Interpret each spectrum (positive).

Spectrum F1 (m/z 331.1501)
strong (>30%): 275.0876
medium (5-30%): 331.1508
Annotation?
Composition C17H24NaO5+; not identified further. Estimated probability 0.93. Retention time: 571 s.
Peak assignments: 331.1508 = C17H24NaO5+ precursor; 275.0876 = C13H16NaO5+ loss of C4H8
Structure candidates for C17H24O5 [M+Na]+, most likely first: COC(=O)C=CCCC(=O)CC1=CC(OC(C)(C)C)CC1=O 14%; other 86%

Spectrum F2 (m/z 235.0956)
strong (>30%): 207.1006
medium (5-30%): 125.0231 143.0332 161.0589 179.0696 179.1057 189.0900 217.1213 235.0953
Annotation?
Composition C13H15O4+; not identified further. Estimated probability 1.00. Retention time: 571 s.
Peak assignments: 235.0953 = C13H15O4+ precursor; 207.1006 = C12H15O3+ loss of CO; 189.0900 = C12H13O2+ loss of CH2O2; 179.1057 = C11H15O2+ loss of C2O2; 179.0696 = C10H11O3+ loss of C3H4O; 161.0589 = C10H9O2+ loss of C3H6O2; 143.0332 = C6H7O4+ loss of C7H8; 125.0231 = C6H5O3+ loss of C7H10O

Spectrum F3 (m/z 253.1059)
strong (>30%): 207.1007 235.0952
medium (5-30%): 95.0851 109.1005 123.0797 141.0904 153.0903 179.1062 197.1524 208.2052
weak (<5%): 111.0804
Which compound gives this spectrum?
Composition C13H17O5+; not identified further. Estimated probability 1.00. Retention time: 572 s.
Peak assignments: 235.0952 = C13H15O4+ loss of H2O; 207.1007 = C12H15O3+ loss of CH2O2; 179.1062 = C11H15O2+ loss of C2H2O3; 153.0903 = C9H13O2+ loss of C4H4O3; 141.0904 = C8H13O2+ loss of C5H4O3; 123.0797 = C8H11O+ loss of C5H6O4; 111.0804 = C7H11O+ loss of C6H6O4; 109.1005 = C8H13+ loss of C5H4O5; 95.0851 = C7H11+ loss of C6H6O5

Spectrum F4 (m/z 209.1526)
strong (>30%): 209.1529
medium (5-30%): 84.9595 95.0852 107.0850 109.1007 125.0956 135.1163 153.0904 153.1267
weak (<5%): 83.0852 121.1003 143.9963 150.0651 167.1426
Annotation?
Composition C13H21O2+; not identified further. Estimated probability 0.99. Retention time: 574 s.
Peak assignments: 209.1529 = C13H21O2+ precursor; 167.1426 = C11H19O+ loss of C2H2O; 153.1267 = C10H17O+ loss of C3H4O; 153.0904 = C9H13O2+ loss of C4H8; 135.1163 = C10H15+ loss of C3H6O2; 125.0956 = C8H13O+ loss of C5H8O; 121.1003 = C9H13+ loss of C4H8O2; 109.1007 = C8H13+ loss of C5H8O2; 107.0850 = C8H11+ loss of C5H10O2; 95.0852 = C7H11+ loss of C6H10O2; 83.0852 = C6H11+ loss of C7H10O2

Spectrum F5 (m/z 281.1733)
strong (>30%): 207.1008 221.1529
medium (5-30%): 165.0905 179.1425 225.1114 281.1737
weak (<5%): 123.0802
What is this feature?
Ion C16H25O4+, likely [M+H]+ of C16H24O4; structure open. Estimated probability 0.87. Retention time: 576 s.
Peak assignments: 281.1737 = C16H25O4+ precursor; 225.1114 = C12H17O4+ loss of C4H8; 221.1529 = C14H21O2+ loss of C2H4O2; 207.1008 = C12H15O3+ loss of C4H10O; 179.1425 = C12H19O+ loss of C4H6O3; 165.0905 = C10H13O2+ loss of C6H12O2; 123.0802 = C8H11O+ loss of C8H14O3

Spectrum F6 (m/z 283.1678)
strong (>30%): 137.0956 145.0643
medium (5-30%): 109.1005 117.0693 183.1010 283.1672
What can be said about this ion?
Composition C19H23O2+; not identified further. Estimated probability 1.00. Retention time: 578 s.
Peak assignments: 283.1672 = C19H23O2+ precursor; 145.0643 = C10H9O+ loss of C9H14O; 137.0956 = C9H13O+ loss of C10H10O; 117.0693 = C9H9+ loss of C10H14O2; 109.1005 = C8H13+ loss of C11H10O2

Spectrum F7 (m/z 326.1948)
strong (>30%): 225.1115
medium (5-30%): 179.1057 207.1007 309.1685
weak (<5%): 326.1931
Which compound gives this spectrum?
Ion C17H28NO5+, likely [M+NH4]+ of C17H24O5; structure open. Estimated probability 0.98. Retention time: 582 s.
Peak assignments: 326.1931 = C17H28NO5+ precursor; 309.1685 = C17H25O5+ loss of NH3; 225.1115 = C12H17O4+ loss of C5H11NO; 207.1007 = C12H15O3+ loss of C5H13NO2; 179.1057 = C11H15O2+ loss of C6H13NO3

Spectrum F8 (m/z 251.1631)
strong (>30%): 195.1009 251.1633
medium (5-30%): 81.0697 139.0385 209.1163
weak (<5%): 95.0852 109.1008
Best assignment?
Composition C15H23O3+; not identified further. Estimated probability 1.00. Retention time: 583 s.
Peak assignments: 251.1633 = C15H23O3+ precursor; 209.1163 = C12H17O3+ loss of C3H6; 195.1009 = C11H15O3+ loss of C4H8; 139.0385 = C7H7O3+ loss of C8H16; 109.1008 = C8H13+ loss of C7H10O3; 95.0852 = C7H11+ loss of C8H12O3; 81.0697 = C6H9+ loss of C9H14O3

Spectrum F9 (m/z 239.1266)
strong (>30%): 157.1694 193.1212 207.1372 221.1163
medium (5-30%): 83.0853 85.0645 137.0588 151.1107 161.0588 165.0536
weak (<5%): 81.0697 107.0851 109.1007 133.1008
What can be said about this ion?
Ion C13H19O4+, likely [M+H]+ of C13H18O4; structure open. Estimated probability 0.93. Retention time: 595 s.
Peak assignments: 221.1163 = C13H17O3+ loss of H2O; 193.1212 = C12H17O2+ loss of CH2O2; 165.0536 = C9H9O3+ loss of C4H10O; 161.0588 = C10H9O2+ loss of C3H10O2; 151.1107 = C10H15O+ loss of C3H4O3; 137.0588 = C8H9O2+ loss of C5H10O2; 133.1008 = C10H13+ loss of C3H6O4; 109.1007 = C8H13+ loss of C5H6O4; 107.0851 = C8H11+ loss of C5H8O4; 85.0645 = C5H9O+ loss of C8H10O3; 83.0853 = C6H11+ loss of C7H8O4; 81.0697 = C6H9+ loss of C7H10O4

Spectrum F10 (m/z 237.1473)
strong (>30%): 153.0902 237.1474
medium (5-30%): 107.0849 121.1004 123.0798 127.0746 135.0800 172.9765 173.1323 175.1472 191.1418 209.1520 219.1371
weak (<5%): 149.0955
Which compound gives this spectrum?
Composition C14H21O3+; not identified further. Estimated probability 1.00. Retention time: 597 s.
Peak assignments: 237.1474 = C14H21O3+ precursor; 219.1371 = C14H19O2+ loss of H2O; 209.1520 = C13H21O2+ loss of CO; 191.1418 = C13H19O+ loss of CH2O2; 175.1472 = C13H19+ loss of CH2O3; 173.1323 = C13H17+ loss of CH2O2 + H2O; 153.0902 = C9H13O2+ loss of C5H8O; 149.0955 = C10H13O+ loss of C4H8O2; 135.0800 = C9H11O+ loss of C5H10O2; 127.0746 = C7H11O2+ loss of C7H10O; 123.0798 = C8H11O+ loss of C6H10O2; 121.1004 = C9H13+ loss of C5H8O3; 107.0849 = C8H11+ loss of C6H10O3

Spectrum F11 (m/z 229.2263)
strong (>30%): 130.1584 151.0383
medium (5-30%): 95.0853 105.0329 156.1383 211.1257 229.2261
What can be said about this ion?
Ion C13H29N2O+, likely [M+H]+ of C13H28N2O; structure open. Estimated probability 0.97. Retention time: 597 s.
Peak assignments: 229.2261 = C13H29N2O+ precursor; 156.1383 = C9H18NO+ loss of C4H11N; 130.1584 = C8H20N+ loss of C5H9NO; 95.0853 = C7H11+ loss of C6H18N2O
Structure candidates for C13H28N2O [M+H]+, most likely first: 1,1,3-tributylurea, CCCCNC(=O)N(CCCC)CCCC 22%; other 78%

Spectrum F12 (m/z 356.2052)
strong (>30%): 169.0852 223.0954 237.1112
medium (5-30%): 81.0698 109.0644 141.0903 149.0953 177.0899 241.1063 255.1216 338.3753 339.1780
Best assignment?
Ion C18H30NO6+, likely [M+NH4]+ of C18H26O6; structure open. Estimated probability 0.95. Retention time: 598 s.
Peak assignments: 339.1780 = C18H27O6+ loss of NH3; 255.1216 = C13H19O5+ loss of C5H11NO; 241.1063 = C12H17O5+ loss of C6H13NO; 237.1112 = C13H17O4+ loss of C5H13NO2; 223.0954 = C12H15O4+ loss of C6H15NO2; 177.0899 = C11H13O2+ loss of C7H17NO4; 169.0852 = C9H13O3+ loss of C9H17NO3; 149.0953 = C10H13O+; 141.0903 = C8H13O2+; 109.0644 = C7H9O+; 81.0698 = C6H9+

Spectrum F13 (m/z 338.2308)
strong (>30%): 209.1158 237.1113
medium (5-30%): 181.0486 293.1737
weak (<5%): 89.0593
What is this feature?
Ion formula probably C19H32NO4+. Estimated probability 0.80. Retention time: 603 s.
Peak assignments: 293.1737 = C17H25O4+ loss of C2H7N; 237.1113 = C13H17O4+ loss of C6H15N; 209.1158 = C12H17O3+ loss of C7H15NO; 181.0486 = C9H9O4+ loss of C10H23N

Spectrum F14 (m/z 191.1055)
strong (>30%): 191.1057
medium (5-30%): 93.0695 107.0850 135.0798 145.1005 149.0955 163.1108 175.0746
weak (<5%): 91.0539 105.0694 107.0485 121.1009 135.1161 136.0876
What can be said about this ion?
Composition C12H15O2+; not identified further. Estimated probability 1.00. Retention time: 604 s.
Peak assignments: 191.1057 = C12H15O2+ precursor; 175.0746 = C11H11O2+ loss of CH4; 163.1108 = C11H15O+ loss of CO; 149.0955 = C10H13O+ loss of C2H2O; 145.1005 = C11H13+ loss of CH2O2; 136.0876 = C9H12O+•; 135.1161 = C10H15+ loss of C2O2; 135.0798 = C9H11O+ loss of C3H4O; 121.1009 = C9H13+ loss of C3H2O2; 107.0850 = C8H11+ loss of C4H4O2; 107.0485 = C7H7O+ loss of C5H8O; 105.0694 = C8H9+ loss of C4H6O2; 93.0695 = C7H9+ loss of C5H6O2; 91.0539 = C7H7+ loss of C5H8O2

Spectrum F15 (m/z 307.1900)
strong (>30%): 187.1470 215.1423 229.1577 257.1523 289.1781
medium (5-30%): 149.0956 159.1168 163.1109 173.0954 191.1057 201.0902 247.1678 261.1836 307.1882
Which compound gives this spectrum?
Composition C18H27O4+; not identified further. Estimated probability 1.00. Retention time: 617 s.
Peak assignments: 307.1882 = C18H27O4+ precursor; 289.1781 = C18H25O3+ loss of H2O; 261.1836 = C17H25O2+ loss of CH2O2; 257.1523 = C17H21O2+ loss of CH6O2; 247.1678 = C16H23O2+ loss of C2H4O2; 229.1577 = C16H21O+ loss of C2H6O3; 215.1423 = C15H19O+ loss of C3H8O3; 191.1057 = C12H15O2+ loss of C6H12O2; 187.1470 = C14H19+ loss of C4H8O4; 173.0954 = C12H13O+ loss of C6H14O3; 163.1109 = C11H15O+ loss of C7H12O3; 159.1168 = C12H15+ loss of C6H12O4; 149.0956 = C10H13O+ loss of C8H14O3

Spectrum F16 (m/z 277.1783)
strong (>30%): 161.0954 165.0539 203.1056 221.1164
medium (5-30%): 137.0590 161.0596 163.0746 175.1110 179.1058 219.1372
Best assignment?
Composition C17H25O3+; not identified further. Estimated probability 1.00. Retention time: 621 s.
Peak assignments: 221.1164 = C13H17O3+ loss of C4H8; 219.1372 = C14H19O2+ loss of C3H6O; 203.1056 = C13H15O2+ loss of C4H10O; 179.1058 = C11H15O2+ loss of C6H10O; 175.1110 = C12H15O+ loss of C5H10O2; 165.0539 = C9H9O3+ loss of C8H16; 163.0746 = C10H11O2+ loss of C7H14O; 161.0954 = C11H13O+ loss of C6H12O2; 161.0596 = C10H9O2+ loss of C7H16O; 137.0590 = C8H9O2+ loss of C9H16O
Structure candidates for C17H24O3 [M+H]+, most likely first: CC(C)(C)C1=CC(=CC(=O)CO)C=C(C(C)(C)C)C1=O 10%; other 90%

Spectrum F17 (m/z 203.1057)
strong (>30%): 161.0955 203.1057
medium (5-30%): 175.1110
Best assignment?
Composition C13H15O2+; not identified further. Estimated probability 1.00. Retention time: 621 s.
Peak assignments: 203.1057 = C13H15O2+ precursor; 175.1110 = C12H15O+ loss of CO; 161.0955 = C11H13O+ loss of C2H2O

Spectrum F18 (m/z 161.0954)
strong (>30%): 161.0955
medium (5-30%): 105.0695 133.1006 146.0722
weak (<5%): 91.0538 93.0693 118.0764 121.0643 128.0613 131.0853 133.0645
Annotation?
Composition C11H13O+; not identified further. Estimated probability 1.00. Retention time: 622 s.
Peak assignments: 161.0955 = C11H13O+ precursor; 146.0722 = C10H10O+•; 133.1006 = C10H13+ loss of CO; 133.0645 = C9H9O+ loss of C2H4; 131.0853 = C10H11+ loss of CH2O; 121.0643 = C8H9O+ loss of C3H4; 105.0695 = C8H9+ loss of C3H4O; 93.0693 = C7H9+ loss of C4H4O; 91.0538 = C7H7+ loss of C4H6O

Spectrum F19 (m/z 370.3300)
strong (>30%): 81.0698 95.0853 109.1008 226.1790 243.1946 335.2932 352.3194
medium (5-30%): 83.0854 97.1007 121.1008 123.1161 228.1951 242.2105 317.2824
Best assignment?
Ion C22H44NO3+, likely [M+H]+ of C22H43NO3; structure open. Estimated probability 0.74. Retention time: 626 s.
Peak assignments: 352.3194 = C22H42NO2+ loss of H2O; 335.2932 = C22H39O2+ loss of H2O + NH3; 317.2824 = C22H37O+ loss of 2 H2O + NH3; 243.1946 = C14H27O3+ loss of C8H17N; 242.2105 = C14H28NO2+ loss of C8H16O; 228.1951 = C13H26NO2+ loss of C9H18O; 226.1790 = C13H24NO2+ loss of C9H20O; 123.1161 = C9H15+; 121.1008 = C9H13+; 109.1008 = C8H13+; 97.1007 = C7H13+; 95.0853 = C7H11+; 83.0854 = C6H11+; 81.0698 = C6H9+

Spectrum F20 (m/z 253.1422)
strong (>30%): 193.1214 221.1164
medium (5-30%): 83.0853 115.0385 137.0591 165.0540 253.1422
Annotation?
Composition C14H21O4+; not identified further. Estimated probability 1.00. Retention time: 632 s.
Peak assignments: 253.1422 = C14H21O4+ precursor; 221.1164 = C13H17O3+ loss of CH4O; 193.1214 = C12H17O2+ loss of C2H4O2; 165.0540 = C9H9O3+ loss of C5H12O; 137.0591 = C8H9O2+ loss of C6H12O2; 115.0385 = C5H7O3+ loss of C9H14O; 83.0853 = C6H11+ loss of C8H10O4

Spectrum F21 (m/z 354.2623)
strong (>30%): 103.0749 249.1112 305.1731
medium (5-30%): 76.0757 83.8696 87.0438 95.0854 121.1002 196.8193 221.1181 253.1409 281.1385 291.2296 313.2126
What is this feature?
Composition C20H36NO4+; not identified further. Estimated probability 0.94. Retention time: 634 s.
Peak assignments: 121.1002 = C9H13+; 103.0749 = C5H11O2+; 95.0854 = C7H11+; 87.0438 = C4H7O2+

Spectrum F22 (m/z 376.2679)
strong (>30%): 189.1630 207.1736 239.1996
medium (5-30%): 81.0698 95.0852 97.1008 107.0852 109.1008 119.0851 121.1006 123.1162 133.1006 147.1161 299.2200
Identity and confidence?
Ion C19H38NO6+, likely [M+NH4]+ of C19H34O6; structure open. Estimated probability 0.99. Retention time: 635 s.
Peak assignments: 299.2200 = C17H31O4+ loss of C2H7NO2; 239.1996 = C15H27O2+ loss of C4H11NO4; 189.1630 = C14H21+ loss of C5H17NO6; 147.1161 = C11H15+; 133.1006 = C10H13+; 123.1162 = C9H15+; 121.1006 = C9H13+; 119.0851 = C9H11+; 109.1008 = C8H13+; 107.0852 = C8H11+; 97.1008 = C7H13+; 95.0852 = C7H11+; 81.0698 = C6H9+

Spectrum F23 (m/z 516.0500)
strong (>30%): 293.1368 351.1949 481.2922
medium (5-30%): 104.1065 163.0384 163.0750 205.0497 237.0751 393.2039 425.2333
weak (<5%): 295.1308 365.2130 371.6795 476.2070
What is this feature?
Unassigned. Retention time: 636 s.

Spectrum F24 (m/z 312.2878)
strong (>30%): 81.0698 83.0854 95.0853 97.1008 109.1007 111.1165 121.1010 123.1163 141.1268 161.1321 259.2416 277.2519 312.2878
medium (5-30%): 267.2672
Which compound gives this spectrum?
Composition C19H38NO2+; not identified further. Estimated probability 0.94. Retention time: 640 s.
Peak assignments: 312.2878 = C19H38NO2+ precursor; 277.2519 = C19H33O+ loss of H2O + NH3; 267.2672 = C18H35O+ loss of CH3NO; 259.2416 = C19H31+ loss of 2 H2O + NH3; 161.1321 = C12H17+ loss of C7H21NO2; 141.1268 = C9H17O+ loss of C10H21NO; 123.1163 = C9H15+ loss of C10H23NO2; 121.1010 = C9H13+ loss of C10H25NO2; 111.1165 = C8H15+; 109.1007 = C8H13+; 97.1008 = C7H13+; 95.0853 = C7H11+; 83.0854 = C6H11+; 81.0698 = C6H9+

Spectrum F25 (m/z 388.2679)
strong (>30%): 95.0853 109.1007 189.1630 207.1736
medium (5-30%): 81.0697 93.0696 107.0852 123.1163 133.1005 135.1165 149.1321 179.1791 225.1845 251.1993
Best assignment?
Ion C20H38NO6+, likely [M+NH4]+ of C20H34O6; structure open. Estimated probability 0.99. Retention time: 645 s.
Peak assignments: 251.1993 = C16H27O2+ loss of C4H11NO4; 225.1845 = C14H25O2+ loss of C6H13NO4; 207.1736 = C14H23O+ loss of C6H15NO5; 189.1630 = C14H21+ loss of C6H17NO6; 179.1791 = C13H23+; 149.1321 = C11H17+; 135.1165 = C10H15+; 133.1005 = C10H13+; 123.1163 = C9H15+; 109.1007 = C8H13+; 107.0852 = C8H11+; 95.0853 = C7H11+; 93.0696 = C7H9+; 81.0697 = C6H9+

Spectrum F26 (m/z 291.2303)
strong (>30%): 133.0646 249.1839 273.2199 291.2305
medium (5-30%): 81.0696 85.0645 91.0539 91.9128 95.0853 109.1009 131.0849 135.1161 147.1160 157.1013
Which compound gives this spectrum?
Composition C19H31O2+; not identified further. Estimated probability 1.00. Retention time: 646 s.
Peak assignments: 291.2305 = C19H31O2+ precursor; 273.2199 = C19H29O+ loss of H2O; 249.1839 = C16H25O2+ loss of C3H6; 157.1013 = C12H13+ loss of C7H18O2; 147.1160 = C11H15+ loss of C8H16O2; 135.1161 = C10H15+ loss of C9H16O2; 133.0646 = C9H9O+ loss of C10H22O; 131.0849 = C10H11+ loss of C9H20O2; 109.1009 = C8H13+ loss of C11H18O2; 95.0853 = C7H11+ loss of C12H20O2; 91.0539 = C7H7+; 85.0645 = C5H9O+; 81.0696 = C6H9+

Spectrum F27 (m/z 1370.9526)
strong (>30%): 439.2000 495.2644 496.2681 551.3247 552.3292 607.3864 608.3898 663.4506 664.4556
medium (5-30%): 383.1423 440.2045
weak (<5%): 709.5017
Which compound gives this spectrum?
Unknown. Retention time: 657 s.

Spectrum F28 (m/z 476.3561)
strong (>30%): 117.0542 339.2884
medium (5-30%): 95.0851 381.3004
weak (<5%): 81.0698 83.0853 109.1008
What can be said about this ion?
Ion C25H50NO7+, likely [M+NH4]+ of C25H46O7; structure open. Estimated probability 0.96. Retention time: 668 s.
Peak assignments: 339.2884 = C21H39O3+ loss of C4H11NO4; 117.0542 = C5H9O3+; 109.1008 = C8H13+; 95.0851 = C7H11+; 83.0853 = C6H11+; 81.0698 = C6H9+
Structure candidates for C25H46O7 [M+NH4]+, most likely first: CCCCCCCCCCCCCCCC(CC(=O)OC(CO)COC(C)=O)OC(C)=O 9%; other 91%

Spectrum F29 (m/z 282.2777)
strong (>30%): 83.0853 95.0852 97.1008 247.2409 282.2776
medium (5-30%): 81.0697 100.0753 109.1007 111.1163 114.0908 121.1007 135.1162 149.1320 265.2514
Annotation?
Composition C18H36NO+; not identified further. Class: Fatty Acyls. Possibly formed in the source. Estimated probability 1.00. Retention time: 673 s.
Peak assignments: 282.2776 = C18H36NO+ precursor; 265.2514 = C18H33O+ loss of NH3; 247.2409 = C18H31+ loss of H2O + NH3; 149.1320 = C11H17+ loss of C7H19NO; 135.1162 = C10H15+ loss of C8H21NO; 121.1007 = C9H13+ loss of C9H23NO; 114.0908 = C6H12NO+ loss of C12H24; 111.1163 = C8H15+ loss of C10H21NO; 109.1007 = C8H13+ loss of C10H23NO; 100.0753 = C5H10NO+ loss of C13H26; 97.1008 = C7H13+ loss of C11H23NO; 95.0852 = C7H11+ loss of C11H25NO; 83.0853 = C6H11+ loss of C12H25NO; 81.0697 = C6H9+

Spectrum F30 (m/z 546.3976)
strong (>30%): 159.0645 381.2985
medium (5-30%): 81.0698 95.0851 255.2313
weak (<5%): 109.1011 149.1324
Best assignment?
Ion C29H56NO8+, likely [M+NH4]+ of C29H52O8; structure open. Estimated probability 0.99. Retention time: 680 s.
Peak assignments: 381.2985 = C23H41O4+ loss of C6H15NO4; 255.2313 = C16H31O2+; 159.0645 = C7H11O4+; 149.1324 = C11H17+; 109.1011 = C8H13+; 95.0851 = C7H11+; 81.0698 = C6H9+

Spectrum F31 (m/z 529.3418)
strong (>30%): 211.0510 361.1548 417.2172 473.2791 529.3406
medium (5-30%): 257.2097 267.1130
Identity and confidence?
Ion formula probably C32H50O4P+. Estimated probability 0.52. Retention time: 696 s.
Peak assignments: 529.3406 = C32H50O4P+ precursor; 473.2791 = C28H42O4P+ loss of C4H8; 417.2172 = C24H34O4P+ loss of C8H16; 361.1548 = C20H26O4P+ loss of C12H24; 267.1130 = C14H20O3P+; 211.0510 = C10H12O3P+

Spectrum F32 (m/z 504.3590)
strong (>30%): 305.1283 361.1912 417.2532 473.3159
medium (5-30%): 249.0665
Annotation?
No confident match or formula. Retention time: 711 s.

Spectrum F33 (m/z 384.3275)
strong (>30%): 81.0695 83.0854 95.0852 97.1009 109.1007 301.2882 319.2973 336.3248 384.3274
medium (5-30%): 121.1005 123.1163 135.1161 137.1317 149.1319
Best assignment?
Ion C23H46NOS+, likely [M+H]+ of C23H45NOS; structure open. Estimated probability 0.84. Retention time: 716 s.
Peak assignments: 384.3274 = C23H46NOS+ precursor; 336.3248 = C22H42NO+ loss of CH4S; 319.2973 = C22H39O+ loss of CH7NS; 301.2882 = C22H37+ loss of CH9NOS; 149.1319 = C11H17+; 137.1317 = C10H17+; 135.1161 = C10H15+; 123.1163 = C9H15+; 121.1005 = C9H13+; 109.1007 = C8H13+; 97.1009 = C7H13+; 95.0852 = C7H11+; 83.0854 = C6H11+; 81.0695 = C6H9+

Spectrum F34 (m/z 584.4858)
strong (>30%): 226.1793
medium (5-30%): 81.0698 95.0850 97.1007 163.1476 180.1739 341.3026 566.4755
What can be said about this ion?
Ion C34H66NO6+, likely [M+H]+ of C34H65NO6; structure open. Class: Glycerolipids. Estimated probability 0.99. Retention time: 758 s.
Peak assignments: 566.4755 = C34H64NO5+ loss of H2O; 341.3026 = C21H41O3+; 226.1793 = C13H24NO2+; 180.1739 = C12H22N+; 163.1476 = C12H19+; 97.1007 = C7H13+; 95.0850 = C7H11+; 81.0698 = C6H9+
Structure candidates for C34H65NO6 [M+H]+, most likely first: CCCCCCCCCCCCCCCCCC(=O)OC(CO)COC(=O)CCCCCCCCCCCC(N)=O (in silico) 13%; other 87%

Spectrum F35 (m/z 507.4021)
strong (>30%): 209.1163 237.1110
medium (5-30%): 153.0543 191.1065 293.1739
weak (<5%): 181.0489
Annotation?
Ion C31H55O5+, likely [M+H]+ of C31H54O5; structure open. Estimated probability 0.97. Retention time: 780 s.
Peak assignments: 293.1739 = C17H25O4+; 237.1110 = C13H17O4+; 209.1163 = C12H17O3+; 191.1065 = C12H15O2+; 181.0489 = C9H9O4+; 153.0543 = C8H9O3+

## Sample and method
Source given for the study: environmental samples
Instrument: Q Exactive
Material: soil dissolved organic matter
Setting: Amazon rain-forest soil
Extract: solid phase extraction (PPL), methanol
Method: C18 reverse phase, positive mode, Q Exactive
Title: Soil DOM
Repository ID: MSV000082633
